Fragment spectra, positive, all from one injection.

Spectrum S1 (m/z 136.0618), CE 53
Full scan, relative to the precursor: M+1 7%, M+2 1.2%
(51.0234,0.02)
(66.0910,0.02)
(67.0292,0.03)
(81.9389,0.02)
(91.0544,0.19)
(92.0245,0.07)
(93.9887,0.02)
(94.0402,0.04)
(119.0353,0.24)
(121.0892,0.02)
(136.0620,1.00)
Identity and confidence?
The ion is C5H6N5+. Confidence 1.00. Observed at 301 s.
Peaks: 67.0292 C3H3N2+ (loss of C2H3N3) | 92.0245 C4H2N3+ (loss of CH4N2) | 94.0402 C4H4N3+ (loss of CH2N2) | 119.0353 C5H3N4+ (loss of NH3) | 136.0620 C5H6N5+ (precursor)

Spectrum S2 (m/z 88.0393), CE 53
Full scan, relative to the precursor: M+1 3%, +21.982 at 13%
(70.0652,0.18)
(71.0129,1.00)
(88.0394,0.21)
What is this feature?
The ion is C3H6NO2+. Confidence 1.00. Observed at 301 s.
Peaks: 71.0129 C3H3O2+ (loss of NH3) | 88.0394 C3H6NO2+ (precursor)

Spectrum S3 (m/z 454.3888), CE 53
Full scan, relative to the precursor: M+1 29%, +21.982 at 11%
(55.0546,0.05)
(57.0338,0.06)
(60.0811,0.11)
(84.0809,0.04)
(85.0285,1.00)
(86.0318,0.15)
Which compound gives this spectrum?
The ion is C27H52NO4+. Class: Fatty Acyls. Confidence 1.00. Observed at 305 s.
Peaks: 55.0546 C4H7+ | 57.0338 C3H5O+ | 60.0811 C3H10N+ | 84.0809 C5H10N+ | 85.0285 C4H5O2+

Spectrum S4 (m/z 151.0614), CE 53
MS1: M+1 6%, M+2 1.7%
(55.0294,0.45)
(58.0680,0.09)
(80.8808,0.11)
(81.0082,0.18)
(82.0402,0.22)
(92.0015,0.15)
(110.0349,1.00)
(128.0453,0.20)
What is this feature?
The ion is C6H7N4O+. Class: Imidazopyrimidines. Confidence 0.99. Observed at 301 s.
Peaks: 55.0294 C2H3N2+ (loss of C4H4N2O) | 81.0082 C3HN2O+ (loss of C3H6N2) | 82.0402 C3H4N3+ (loss of C3H3NO) | 92.0015 C4N2O+• | 110.0349 C4H4N3O+ (loss of C2H3N)

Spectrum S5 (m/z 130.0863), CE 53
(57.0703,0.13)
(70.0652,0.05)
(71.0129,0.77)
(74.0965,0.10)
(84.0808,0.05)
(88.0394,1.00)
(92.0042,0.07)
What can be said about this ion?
C6H12NO2+; most likely C6H11NO2 as [M+H]+. No structure assigned. Confidence 0.95. Observed at 304 s.
Peaks: 57.0703 C4H9+ (loss of C2H3NO2) | 70.0652 C4H8N+ (loss of C2H4O2) | 71.0129 C3H3O2+ (loss of C3H9N) | 74.0965 C4H12N+ (loss of C2O2) | 84.0808 C5H10N+ (loss of CH2O2) | 88.0394 C3H6NO2+ (loss of C3H6)
Possible structures for C6H11NO2 [M+H]+ (probability): CC(C)NC(=O)C=CO (in silico): 0.09 | 3-propoxyprop-2-enamide, CCCOC=CC(N)=O: 0.03 | 3-hydroxy-N-propylprop-2-enamide, CCCNC(=O)C=CO: 0.03 | something else: 0.85

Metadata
Organism or sample type: Mus musculus
Instrument: Thermo Q Exactive Orbitrap
Treatment: vehicle (saline)
Material: duodenum intestinal content
Time: 4 h after injection
Run details: sample source: Intestinal content; chromatography: HILIC; Merck SeQuant ZIC-HILIC (150 x 2.1 mm, 5 µm); treatment group: Vehicle
Study: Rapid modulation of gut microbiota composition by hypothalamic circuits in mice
